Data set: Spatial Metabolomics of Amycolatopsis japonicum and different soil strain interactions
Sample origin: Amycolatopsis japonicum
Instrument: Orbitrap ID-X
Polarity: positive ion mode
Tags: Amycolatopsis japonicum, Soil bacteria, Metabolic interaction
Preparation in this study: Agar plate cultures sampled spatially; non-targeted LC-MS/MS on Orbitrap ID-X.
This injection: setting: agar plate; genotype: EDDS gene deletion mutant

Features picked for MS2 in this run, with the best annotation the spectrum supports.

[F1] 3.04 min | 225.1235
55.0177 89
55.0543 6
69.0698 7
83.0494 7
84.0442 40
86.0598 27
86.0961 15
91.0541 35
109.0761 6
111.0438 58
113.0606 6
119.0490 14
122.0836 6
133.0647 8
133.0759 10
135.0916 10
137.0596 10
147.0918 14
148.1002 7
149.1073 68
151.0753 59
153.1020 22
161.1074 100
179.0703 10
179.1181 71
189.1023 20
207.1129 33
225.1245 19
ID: Ion C11H17N2O3+, likely [M+H]+ of C11H16N2O3; structure open.
Peak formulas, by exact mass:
- 225.1245 precursor
- 207.1129 C11H15N2O2+ (H2O lost)
- 189.1023 C11H13N2O+ (2 H2O lost)
- 179.1181 C10H15N2O+ (CH2O2 lost)
- 179.0703 C10H11O3+ (CH6N2 lost)
- 161.1074 C10H13N2+ (CH2O2 + H2O lost)
- 153.1020 C8H13N2O+ (C3H4O2 lost)
- 151.0753 C9H11O2+ (C2H6N2O lost)
- 149.1073 C9H13N2+ (C2H4O3 lost)
- 147.0918 C9H11N2+ (C2H6O3 lost)
- 137.0596 C8H9O2+ (C3H8N2O lost)
- 135.0916 C8H11N2+ (C3H6O3 lost)
- 133.0759 C8H9N2+ (C3H8O3 lost)
- 133.0647 C9H9O+ (C2H8N2O2 lost)
- 119.0490 C8H7O+
- 111.0438 C6H7O2+
- 109.0761 C6H9N2+
- 91.0541 C7H7+
- 86.0961 C5H12N+
- 86.0598 C4H8NO+
- 84.0442 C4H6NO+
- 83.0494 C5H7O+
- 69.0698 C5H9+
- 55.0543 C4H7+
- 55.0177 C3H3O+

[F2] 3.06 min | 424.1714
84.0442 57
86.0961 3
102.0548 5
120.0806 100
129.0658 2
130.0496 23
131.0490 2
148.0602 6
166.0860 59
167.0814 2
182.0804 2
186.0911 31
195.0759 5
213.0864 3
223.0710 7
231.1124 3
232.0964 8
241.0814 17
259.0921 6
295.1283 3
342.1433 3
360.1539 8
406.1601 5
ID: Ion C19H26N3O8+, likely [M+H]+ of C19H25N3O8; structure open. Class: Carboxylic acids and derivatives.
Peak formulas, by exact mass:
- 406.1601 C19H24N3O7+ (H2O lost)
- 360.1539 C18H22N3O5+ (CH2O2 + H2O lost)
- 259.0921 C10H15N2O6+
- 241.0814 C10H13N2O5+
- 232.0964 C13H14NO3+
- 223.0710 C10H11N2O4+
- 195.0759 C9H11N2O3+
- 186.0911 C12H12NO+
- 166.0860 C9H12NO2+
- 148.0602 C5H10NO4+
- 130.0496 C5H8NO3+
- 120.0806 C8H10N+
- 102.0548 C4H8NO2+
- 84.0442 C4H6NO+
Chance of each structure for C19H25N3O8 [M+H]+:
- NC(CCC(=O)O)C(=O)NC(CCC(=O)NC(Cc1ccccc1)C(=O)O)C(=O)O (0.08)
- NC(CCC(=O)NC(Cc1ccccc1)C(=O)O)C(=O)NC(CCC(=O)O)C(=O)O (in silico) (0.03)
- none of these (0.89)

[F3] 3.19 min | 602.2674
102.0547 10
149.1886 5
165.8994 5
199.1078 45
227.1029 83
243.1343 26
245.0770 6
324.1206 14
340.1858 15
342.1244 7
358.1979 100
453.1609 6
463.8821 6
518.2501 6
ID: Ion C25H40N5O12+, likely [M+H]+ of C25H39N5O12; structure open. Class: Polypeptides.
Peak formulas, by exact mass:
- 453.1609 C19H25N4O9+
- 342.1244 C9H20N5O9+
- 340.1858 C16H26N3O5+
- 245.0770 C9H13N2O6+
- 243.1343 C11H19N2O4+
- 227.1029 C10H15N2O4+
- 199.1078 C9H15N2O3+
- 102.0547 C4H8NO2+

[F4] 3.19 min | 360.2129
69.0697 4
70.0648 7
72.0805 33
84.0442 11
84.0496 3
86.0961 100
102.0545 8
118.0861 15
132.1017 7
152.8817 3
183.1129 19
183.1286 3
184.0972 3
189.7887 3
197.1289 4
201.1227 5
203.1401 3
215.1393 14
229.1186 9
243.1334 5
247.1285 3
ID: Ion C16H30N3O6+, likely [M+H]+ of C16H29N3O6; structure open.
Peak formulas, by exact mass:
- 243.1334 C11H19N2O4+
- 229.1186 C10H17N2O4+
- 215.1393 C10H19N2O3+
- 201.1227 C9H17N2O3+
- 197.1289 C10H17N2O2+
- 183.1129 C9H15N2O2+
- 132.1017 C6H14NO2+
- 118.0861 C5H12NO2+
- 102.0545 C4H8NO2+
- 86.0961 C5H12N+
- 84.0442 C4H6NO+
- 72.0805 C4H10N+
- 70.0648 C4H8N+
Chance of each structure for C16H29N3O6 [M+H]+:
- Ile-Glu-Val, CCC(C)C(N)C(=O)NC(CCC(=O)O)C(=O)NC(C(=O)O)C(C)C (0.43)
- Leu-Glu-Val, CC(C)CC(N)C(=O)NC(CCC(=O)O)C(=O)NC(C(=O)O)C(C)C (0.09)
- none of these (0.48)

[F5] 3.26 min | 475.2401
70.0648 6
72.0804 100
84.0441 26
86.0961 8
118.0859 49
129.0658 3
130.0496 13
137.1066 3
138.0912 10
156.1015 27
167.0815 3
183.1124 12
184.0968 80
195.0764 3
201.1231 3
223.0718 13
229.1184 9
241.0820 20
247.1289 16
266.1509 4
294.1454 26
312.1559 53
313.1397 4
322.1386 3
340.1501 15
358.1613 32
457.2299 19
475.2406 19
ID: Ion C20H35N4O9+, likely [M+H]+ of C20H34N4O9; structure open. Class: Carboxylic acids and derivatives.
Peak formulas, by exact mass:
- 475.2406 precursor
- 457.2299 C20H33N4O8+ (H2O lost)
- 358.1613 C15H24N3O7+
- 340.1501 C15H22N3O6+
- 312.1559 C14H22N3O5+
- 294.1454 C14H20N3O4+
- 247.1289 C10H19N2O5+
- 241.0820 C10H13N2O5+
- 229.1184 C10H17N2O4+
- 223.0718 C10H11N2O4+
- 184.0968 C9H14NO3+
- 183.1124 C9H15N2O2+
- 156.1015 C8H14NO2+
- 138.0912 C8H12NO+
- 130.0496 C5H8NO3+
- 118.0859 C5H12NO2+
- 86.0961 C5H12N+
- 84.0441 C4H6NO+
- 72.0804 C4H10N+
- 70.0648 C4H8N+
Chance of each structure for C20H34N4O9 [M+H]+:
- CC(C)C(NC(=O)CCC(N)C(=O)NC(CCC(=O)NC(C(=O)O)C(C)C)C(=O)O)C(=O)O (in silico) (0.15)
- none of these (0.85)

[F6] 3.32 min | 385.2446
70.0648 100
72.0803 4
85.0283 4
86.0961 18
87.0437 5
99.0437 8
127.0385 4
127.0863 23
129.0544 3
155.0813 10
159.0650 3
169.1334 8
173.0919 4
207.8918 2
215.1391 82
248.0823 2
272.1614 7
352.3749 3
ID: Ion C18H33N4O5+, likely [M+H]+ of C18H32N4O5; structure open. Class: Polypeptides.
Peak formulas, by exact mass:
- 215.1391 C10H19N2O3+
- 173.0919 C7H13N2O3+
- 169.1334 C9H17N2O+
- 155.0813 C7H11N2O2+
- 127.0863 C6H11N2O+
- 99.0437 C5H7O2+
- 87.0437 C4H7O2+
- 86.0961 C5H12N+
- 85.0283 C4H5O2+
- 72.0803 C4H10N+
- 70.0648 C4H8N+
Chance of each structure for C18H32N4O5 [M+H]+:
- CC(C)CC(N)C(=O)NCC(=O)N1CCCC1C(=O)NC(C(=O)O)C(C)C (in silico) (0.11)
- CCC(C)C(N)C(=O)NCC(=O)N1CCCC1C(=O)NC(C(=O)O)C(C)C (in silico) (0.09)
- none of these (0.80)

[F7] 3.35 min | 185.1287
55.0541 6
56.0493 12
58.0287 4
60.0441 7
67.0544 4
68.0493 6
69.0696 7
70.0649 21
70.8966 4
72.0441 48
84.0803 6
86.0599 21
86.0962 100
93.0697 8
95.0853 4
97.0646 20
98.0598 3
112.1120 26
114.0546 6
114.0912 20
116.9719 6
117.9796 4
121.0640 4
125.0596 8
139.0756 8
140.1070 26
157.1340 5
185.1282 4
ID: The ion is C9H17N2O2+. Class: Carboxylic acids and derivatives.
Peak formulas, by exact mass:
- 185.1282 precursor
- 157.1340 C8H17N2O+ (CO lost)
- 140.1070 C8H14NO+ (CH3NO lost)
- 139.0756 C8H11O2+ (CH6N2 lost)
- 125.0596 C7H9O2+ (C2H8N2 lost)
- 121.0640 C8H9O+ (CH8N2O lost)
- 114.0912 C6H12NO+ (C3H5NO lost)
- 114.0546 C5H8NO2+ (C4H9N lost)
- 112.1120 C7H14N+ (C2H3NO2 lost)
- 97.0646 C6H9O+ (C3H8N2O lost)
- 93.0697 C7H9+ (C2H8N2O2 lost)
- 86.0962 C5H12N+ (C4H5NO2 lost)
- 86.0599 C4H8NO+ (C5H9NO lost)
- 84.0803 C5H10N+
- 72.0441 C3H6NO+
- 70.0649 C4H8N+
- 69.0696 C5H9+
- 68.0493 C4H6N+
- 67.0544 C5H7+
- 60.0441 C2H6NO+
- 56.0493 C3H6N+
- 55.0541 C4H7+
Chance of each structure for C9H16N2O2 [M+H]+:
- 3-methyl-6-(2-methylpropyl)piperazine-2,5-dione, CC(C)CC1NC(=O)C(C)NC1=O (0.16)
- none of these (0.84)

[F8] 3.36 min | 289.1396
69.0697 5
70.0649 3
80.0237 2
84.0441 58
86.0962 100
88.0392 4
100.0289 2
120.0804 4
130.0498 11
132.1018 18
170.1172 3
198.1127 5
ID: Ion C12H21N2O6+, likely [M+H]+ of C12H20N2O6; structure open. Class: Carboxylic acids and derivatives.
Peak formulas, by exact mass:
- 198.1127 C10H16NO3+ (C2H5NO3 lost)
- 132.1018 C6H14NO2+
- 130.0498 C5H8NO3+
- 86.0962 C5H12N+
- 84.0441 C4H6NO+
- 69.0697 C5H9+

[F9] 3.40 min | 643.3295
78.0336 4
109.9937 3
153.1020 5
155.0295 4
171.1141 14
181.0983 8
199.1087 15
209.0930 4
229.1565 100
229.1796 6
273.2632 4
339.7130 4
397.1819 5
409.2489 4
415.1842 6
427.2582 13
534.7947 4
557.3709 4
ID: Unknown.

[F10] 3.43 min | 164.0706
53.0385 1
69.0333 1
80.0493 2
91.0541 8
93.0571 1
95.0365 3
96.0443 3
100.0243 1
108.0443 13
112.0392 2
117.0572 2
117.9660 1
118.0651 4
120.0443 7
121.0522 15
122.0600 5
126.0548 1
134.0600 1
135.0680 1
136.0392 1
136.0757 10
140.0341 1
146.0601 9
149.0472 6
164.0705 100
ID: The ion is C9H10NO2+.
Peak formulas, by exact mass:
- 164.0705 precursor
- 149.0472 C8H7NO2+•
- 146.0601 C9H8NO+ (H2O lost)
- 136.0757 C8H10NO+ (CO lost)
- 136.0392 C7H6NO2+ (C2H4 lost)
- 134.0600 C8H8NO+ (CH2O lost)
- 126.0548 C6H8NO2+ (C3H2 lost)
- 122.0600 C7H8NO+ (C2H2O lost)
- 121.0522 C7H7NO+•
- 120.0443 C7H6NO+ (C2H4O lost)
- 118.0651 C8H8N+ (CH2O2 lost)
- 117.0572 C8H7N+•
- 112.0392 C5H6NO2+ (C4H4 lost)
- 108.0443 C6H6NO+ (C3H4O lost)
- 96.0443 C5H6NO+ (C4H4O lost)
- 95.0365 C5H5NO+•
- 91.0541 C7H7+ (C2H3NO2 lost)
- 80.0493 C5H6N+ (C4H4O2 lost)
- 69.0333 C4H5O+ (C5H5NO lost)

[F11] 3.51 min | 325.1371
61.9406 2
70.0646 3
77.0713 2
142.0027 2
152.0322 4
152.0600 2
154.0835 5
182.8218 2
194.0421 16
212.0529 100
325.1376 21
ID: Ion C13H22N2NaO6+, likely [M+Na]+ of C13H22N2O6; structure open. Class: Carboxylic acids and derivatives.
Peak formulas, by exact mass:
- 325.1376 precursor
- 212.0529 C7H11NNaO5+
- 194.0421 C7H9NNaO4+
- 154.0835 C6H13NNaO2+
- 152.0322 C5H7NNaO3+

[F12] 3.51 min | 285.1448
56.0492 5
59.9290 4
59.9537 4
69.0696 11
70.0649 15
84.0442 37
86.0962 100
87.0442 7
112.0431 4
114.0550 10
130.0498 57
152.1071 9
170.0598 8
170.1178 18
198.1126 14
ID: The ion is C13H21N2O5+. Class: Carboxylic acids and derivatives.
Peak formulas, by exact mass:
- 198.1126 C10H16NO3+ (C3H5NO2 lost)
- 170.1178 C9H16NO2+
- 170.0598 C11H8NO+
- 152.1071 C9H14NO+
- 130.0498 C5H8NO3+
- 114.0550 C5H8NO2+
- 87.0442 C4H7O2+
- 86.0962 C5H12N+
- 84.0442 C4H6NO+
- 70.0649 C4H8N+
- 69.0696 C5H9+
- 56.0492 C3H6N+
Chance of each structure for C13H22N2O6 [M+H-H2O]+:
- CC(=O)NC(CCC(=O)NC(CC(C)C)C(=O)O)C(=O)O (in silico) (0.16)
- none of these (0.84)

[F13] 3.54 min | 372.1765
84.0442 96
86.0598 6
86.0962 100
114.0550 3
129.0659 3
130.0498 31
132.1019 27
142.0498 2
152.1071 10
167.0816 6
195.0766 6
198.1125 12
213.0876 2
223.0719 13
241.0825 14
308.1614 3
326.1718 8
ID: The ion is C16H26N3O7+. Class: Carboxylic acids and derivatives.
Peak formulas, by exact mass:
- 241.0825 C10H13N2O5+
- 223.0719 C10H11N2O4+
- 198.1125 C10H16NO3+
- 195.0766 C9H11N2O3+
- 167.0816 C8H11N2O2+
- 152.1071 C9H14NO+
- 132.1019 C6H14NO2+
- 130.0498 C5H8NO3+
- 86.0962 C5H12N+
- 86.0598 C4H8NO+
- 84.0442 C4H6NO+

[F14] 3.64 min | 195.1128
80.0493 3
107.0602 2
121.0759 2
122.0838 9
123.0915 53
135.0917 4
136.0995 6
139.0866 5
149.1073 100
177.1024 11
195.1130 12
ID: The ion is C10H15N2O2+. Class: Diazines.
Peak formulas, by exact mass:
- 195.1130 precursor
- 177.1024 C10H13N2O+ (H2O lost)
- 149.1073 C9H13N2+ (CH2O2 lost)
- 139.0866 C7H11N2O+ (C3H4O lost)
- 135.0917 C8H11N2+ (C2H4O2 lost)
- 123.0915 C7H11N2+ (C3H4O2 lost)

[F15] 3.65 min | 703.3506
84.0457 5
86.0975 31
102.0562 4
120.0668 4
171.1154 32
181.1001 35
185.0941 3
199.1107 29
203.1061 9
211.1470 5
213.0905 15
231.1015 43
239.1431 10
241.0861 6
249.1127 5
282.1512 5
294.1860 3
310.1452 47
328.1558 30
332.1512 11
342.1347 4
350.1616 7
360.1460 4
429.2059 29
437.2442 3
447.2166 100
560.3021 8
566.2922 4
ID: Unknown.

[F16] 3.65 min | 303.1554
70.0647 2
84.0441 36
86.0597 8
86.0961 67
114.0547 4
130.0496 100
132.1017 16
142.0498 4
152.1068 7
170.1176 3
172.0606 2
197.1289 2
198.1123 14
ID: Ion C13H23N2O6+, likely [M+H]+ of C13H22N2O6; structure open. Class: Carboxylic acids and derivatives.
Peak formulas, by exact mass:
- 198.1123 C10H16NO3+
- 152.1068 C9H14NO+
- 132.1017 C6H14NO2+
- 130.0496 C5H8NO3+
- 114.0547 C5H8NO2+
- 86.0961 C5H12N+
- 86.0597 C4H8NO+
- 84.0441 C4H6NO+
Chance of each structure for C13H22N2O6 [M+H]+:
- CC(=O)NC(CCC(=O)NC(CC(C)C)C(=O)O)C(=O)O (in silico) (0.19)
- none of these (0.81)

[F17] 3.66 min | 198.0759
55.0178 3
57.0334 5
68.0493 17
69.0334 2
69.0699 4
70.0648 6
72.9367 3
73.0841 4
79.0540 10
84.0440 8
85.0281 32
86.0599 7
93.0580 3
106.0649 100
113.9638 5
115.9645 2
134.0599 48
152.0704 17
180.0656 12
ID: Ion C9H12NO4+, likely [M+H]+ of C9H11NO4; structure open.
Peak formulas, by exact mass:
- 180.0656 C9H10NO3+ (H2O lost)
- 152.0704 C8H10NO2+ (CH2O2 lost)
- 134.0599 C8H8NO+ (CH2O2 + H2O lost)
- 106.0649 C7H8N+ (C2H4O4 lost)
- 86.0599 C4H8NO+
- 85.0281 C4H5O2+
- 84.0440 C4H6NO+
- 79.0540 C6H7+
- 70.0648 C4H8N+
- 68.0493 C4H6N+
- 57.0334 C3H5O+
Chance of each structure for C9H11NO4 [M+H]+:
- 2-pyrrol-1-ylpentanedioic acid, O=C(O)CCC(C(=O)O)n1cccc1 (0.18)
- none of these (0.82)

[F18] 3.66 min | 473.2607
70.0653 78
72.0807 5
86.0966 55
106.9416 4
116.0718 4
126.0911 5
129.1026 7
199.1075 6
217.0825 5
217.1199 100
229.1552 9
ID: The ion is C21H37N4O8+. Class: Polypeptides.
Peak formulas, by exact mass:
- 229.1552 C11H21N2O3+
- 217.1199 C12H15N3O+•
- 217.0825 C8H13N2O5+
- 199.1075 C9H15N2O3+
- 129.1026 C6H13N2O+
- 126.0911 C7H12NO+
- 86.0966 C5H12N+
- 72.0807 C4H10N+
- 70.0653 C4H8N+

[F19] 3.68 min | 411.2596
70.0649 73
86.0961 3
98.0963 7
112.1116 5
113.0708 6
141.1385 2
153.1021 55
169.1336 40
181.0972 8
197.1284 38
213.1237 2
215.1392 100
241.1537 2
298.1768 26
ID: Ion C20H35N4O5+, likely [M+H]+ of C20H34N4O5; structure open. Class: Polypeptides.
Peak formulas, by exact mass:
- 215.1392 C10H19N2O3+
- 197.1284 C10H17N2O2+
- 181.0972 C9H13N2O2+
- 169.1336 C9H17N2O+
- 153.1021 C8H13N2O+
- 113.0708 C5H9N2O+
- 112.1116 C7H14N+
- 98.0963 C6H12N+
- 70.0649 C4H8N+

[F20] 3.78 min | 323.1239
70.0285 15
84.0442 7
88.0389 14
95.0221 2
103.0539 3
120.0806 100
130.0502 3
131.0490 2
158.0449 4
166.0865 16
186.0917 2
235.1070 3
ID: Ion C15H19N2O6+, likely [M+H]+ of C15H18N2O6; structure open. Class: Carboxylic acids and derivatives.
Peak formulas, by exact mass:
- 166.0865 C9H12NO2+
- 120.0806 C8H10N+
- 88.0389 C3H6NO2+
- 84.0442 C4H6NO+
- 70.0285 C3H4NO+
Chance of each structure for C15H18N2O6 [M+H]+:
- CC(=O)NC(CC(=O)O)C(=O)NC(Cc1ccccc1)C(=O)O (in silico) (0.21)
- none of these (0.79)

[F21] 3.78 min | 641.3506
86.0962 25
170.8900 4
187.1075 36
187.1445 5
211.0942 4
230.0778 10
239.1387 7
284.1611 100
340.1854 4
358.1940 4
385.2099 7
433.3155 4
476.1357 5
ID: No annotation.

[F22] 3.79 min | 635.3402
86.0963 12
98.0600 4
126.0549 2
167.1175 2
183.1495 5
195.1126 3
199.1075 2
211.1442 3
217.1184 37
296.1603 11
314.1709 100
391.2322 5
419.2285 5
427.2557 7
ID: Ion C30H47N6O9+, likely [M+H]+ of C30H46N6O9; structure open. Class: Polypeptides.
Peak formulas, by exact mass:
- 314.1709 C14H24N3O5+
- 296.1603 C14H22N3O4+
- 183.1495 C10H19N2O+
- 86.0963 C5H12N+
Chance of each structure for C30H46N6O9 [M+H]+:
- CC(C)CC(NC(=O)C1CCCN1C(=O)C1CCC(=O)N1)C(=O)N1CCCC1C(=O)N1CCCC1C(=O)NC(C(=O)O)C(C)O (in silico) (0.13)
- CCC(C)C(NC(=O)C1CCCN1C(=O)C1CCC(=O)N1)C(=O)N1CCCC1C(=O)N1CCCC1C(=O)NC(C(=O)O)C(C)O (in silico) (0.03)
- none of these (0.84)
